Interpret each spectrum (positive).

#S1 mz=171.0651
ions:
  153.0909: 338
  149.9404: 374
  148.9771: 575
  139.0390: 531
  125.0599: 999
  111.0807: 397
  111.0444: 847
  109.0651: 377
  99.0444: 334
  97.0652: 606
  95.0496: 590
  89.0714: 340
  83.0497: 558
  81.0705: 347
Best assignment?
The ion is C8H11O4+. Possibly formed in the source. It comes off at 0.5 min.
Annotated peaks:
m/z 139.0390 C7H7O3+ (loss of CH4O)
m/z 125.0599 C7H9O2+ (loss of CH2O2)
m/z 111.0444 C6H7O2+ (loss of C2H4O2)
m/z 109.0651 C7H9O+ (loss of CH2O3)
m/z 99.0444 C5H7O2+ (loss of C3H4O2)
m/z 97.0652 C6H9O+ (loss of C2H2O3)
m/z 95.0496 C6H7O+ (loss of C2H4O3)
m/z 83.0497 C5H7O+ (loss of C3H4O3)
m/z 81.0705 C6H9+ (loss of C2H2O4)

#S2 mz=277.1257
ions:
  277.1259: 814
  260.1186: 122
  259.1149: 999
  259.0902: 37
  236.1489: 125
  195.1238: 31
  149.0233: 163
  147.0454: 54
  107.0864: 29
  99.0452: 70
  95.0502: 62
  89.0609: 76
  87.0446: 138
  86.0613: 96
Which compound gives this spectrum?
The ion is C10H22NaO7+. This ion alone may not settle the call. It comes off at 1.3 min.
Annotated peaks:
m/z 277.1259 C10H22NaO7+ (precursor)
m/z 259.1149 C10H20NaO6+ (loss of H2O)
m/z 87.0446 C4H7O2+ (loss of C6H15NaO5)

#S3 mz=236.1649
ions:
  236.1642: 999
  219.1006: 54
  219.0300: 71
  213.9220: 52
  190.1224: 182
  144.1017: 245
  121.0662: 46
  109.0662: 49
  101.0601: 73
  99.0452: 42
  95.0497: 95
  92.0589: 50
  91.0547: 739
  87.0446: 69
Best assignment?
The ion is C14H22NO2+. It comes off at 1.5 min.
Annotated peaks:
m/z 236.1642 C14H22NO2+ (precursor)
m/z 190.1224 C12H16NO+ (loss of C2H6O)
m/z 144.1017 C7H14NO2+ (loss of C7H8)
m/z 101.0601 C5H9O2+ (loss of C9H13N)
m/z 95.0497 C6H7O+ (loss of C8H15NO)
m/z 91.0547 C7H7+ (loss of C7H15NO2)
m/z 87.0446 C4H7O2+ (loss of C10H15N)

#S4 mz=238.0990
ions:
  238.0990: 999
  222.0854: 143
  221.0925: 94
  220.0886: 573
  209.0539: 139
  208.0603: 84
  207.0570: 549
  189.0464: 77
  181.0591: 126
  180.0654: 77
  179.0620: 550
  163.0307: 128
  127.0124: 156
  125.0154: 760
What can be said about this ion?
C13H16ClNO, seen as [M+H]+; assigned to Ketamine, CNC1(c2ccccc2Cl)CCCCC1=O. Likely class: Benzene and substituted derivatives. It comes off at 2.1 min.
Annotated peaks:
m/z 238.0990 C13H17ClNO+ (precursor)
m/z 220.0886 C13H15ClN+ (loss of H2O)
m/z 207.0570 C12H12ClO+ (loss of CH5N)
m/z 189.0464 C12H10Cl+ (loss of CH7NO)
m/z 179.0620 C11H12Cl+ (loss of C2H5NO)
m/z 163.0307 C10H8Cl+ (loss of C3H9NO)
m/z 125.0154 C7H6Cl+ chlorobenzyl
Ranked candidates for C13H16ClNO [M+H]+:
94% Ketamine, CNC1(c2ccccc2Cl)CCCCC1=O
6% none of these

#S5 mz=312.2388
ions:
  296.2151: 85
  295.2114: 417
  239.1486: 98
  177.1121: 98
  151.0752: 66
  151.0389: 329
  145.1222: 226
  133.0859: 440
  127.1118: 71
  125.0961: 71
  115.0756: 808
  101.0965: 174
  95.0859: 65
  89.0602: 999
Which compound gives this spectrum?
Ion C14H34NO6+, likely [M+NH4]+ of C14H30O6; structure open. It comes off at 3.1 min.
Annotated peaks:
m/z 295.2114 C14H31O6+ (loss of NH3)
m/z 239.1486 C10H23O6+ (loss of C4H11N)
m/z 151.0752 C9H11O2+ (loss of C5H23NO4)
m/z 145.1222 C8H17O2+ (loss of C6H17NO4)
m/z 133.0859 C6H13O3+ (loss of C8H21NO3)
m/z 127.1118 C8H15O+ (loss of C6H19NO5)
m/z 125.0961 C8H13O+ (loss of C6H21NO5)
m/z 115.0756 C6H11O2+ (loss of C8H23NO4)
m/z 101.0965 C6H13O+
m/z 95.0859 C7H11+
m/z 89.0602 C4H9O2+
Ranked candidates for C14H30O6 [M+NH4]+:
37% 2-[2-[2-[2-(2-butoxyethoxy)ethoxy]ethoxy]ethoxy]ethanol, CCCCOCCOCCOCCOCCOCCO
63% none of these

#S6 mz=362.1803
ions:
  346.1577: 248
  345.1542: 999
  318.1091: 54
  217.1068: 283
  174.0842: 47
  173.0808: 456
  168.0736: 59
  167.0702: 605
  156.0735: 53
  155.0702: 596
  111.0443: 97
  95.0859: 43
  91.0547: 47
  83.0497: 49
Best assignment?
Ion C16H28NO8+, likely [M+NH4]+ of C16H24O8; structure open. It comes off at 3.8 min.
Annotated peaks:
m/z 345.1542 C16H25O8+ (loss of NH3)
m/z 217.1068 C10H17O5+ (loss of C6H11NO3)
m/z 173.0808 C8H13O4+ (loss of C8H15NO4)
m/z 167.0702 C9H11O3+ (loss of C7H17NO5)
m/z 155.0702 C8H11O3+
m/z 111.0443 C6H7O2+
m/z 95.0859 C7H11+
m/z 91.0547 C7H7+
m/z 83.0497 C5H7O+
Ranked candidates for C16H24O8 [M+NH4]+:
53% 1,4,11,14-tetraoxacycloicosane-5,10,15,20-tetrone, O=C1CCCCC(=O)OCCOC(=O)CCCCC(=O)OCCO1
3% 1,6,11,16-tetraoxacycloicosane-2,5,12,15-tetrone, O=C1CCC(=O)OCCCCOC(=O)CCC(=O)OCCCCO1
44% none of these

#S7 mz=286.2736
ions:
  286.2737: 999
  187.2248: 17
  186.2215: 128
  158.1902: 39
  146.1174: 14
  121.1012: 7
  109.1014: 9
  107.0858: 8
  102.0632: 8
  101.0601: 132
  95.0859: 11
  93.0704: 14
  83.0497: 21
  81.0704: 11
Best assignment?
The ion is C17H36NO2+. It comes off at 4.1 min.
Annotated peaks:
m/z 286.2737 C17H36NO2+ (precursor)
m/z 186.2215 C12H28N+ (loss of C5H8O2)
m/z 158.1902 C10H24N+ (loss of C7H12O2)
m/z 146.1174 C7H16NO2+ (loss of C10H20)
m/z 121.1012 C9H13+ (loss of C8H23NO2)
m/z 109.1014 C8H13+ (loss of C9H23NO2)
m/z 107.0858 C8H11+ (loss of C9H25NO2)
m/z 101.0601 C5H9O2+ (loss of C12H27N)
m/z 95.0859 C7H11+ (loss of C10H25NO2)
m/z 93.0704 C7H9+ (loss of C10H27NO2)
m/z 83.0497 C5H7O+
m/z 81.0704 C6H9+

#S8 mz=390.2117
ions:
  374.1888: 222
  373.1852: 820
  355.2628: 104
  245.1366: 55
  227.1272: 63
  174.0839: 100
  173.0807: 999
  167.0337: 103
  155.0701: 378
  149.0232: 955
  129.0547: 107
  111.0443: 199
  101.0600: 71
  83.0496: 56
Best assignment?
Ion C18H32NO8+, likely [M+NH4]+ of C18H28O8; structure open. It comes off at 4.3 min.
Annotated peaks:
m/z 373.1852 C18H29O8+ (loss of NH3)
m/z 227.1272 C12H19O4+ (loss of C6H13NO4)
m/z 173.0807 C8H13O4+
m/z 167.0337 C8H7O4+
m/z 155.0701 C8H11O3+
m/z 149.0232 C8H5O3+
m/z 129.0547 C6H9O3+
m/z 111.0443 C6H7O2+
m/z 101.0600 C5H9O2+
m/z 83.0496 C5H7O+
Ranked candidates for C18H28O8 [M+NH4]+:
11% O=C1CCCCC(=O)OCCOC(=O)CCCCC(=O)OCCCCO1 (in silico)
89% none of these

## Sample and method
Listed for the study as a whole: Homo sapiens, environmental samples
Mass spectrometer: Orbitrap (Q-Exactive)
Study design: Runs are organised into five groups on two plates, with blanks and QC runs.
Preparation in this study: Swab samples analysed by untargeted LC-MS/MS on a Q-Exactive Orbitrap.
Material: swab
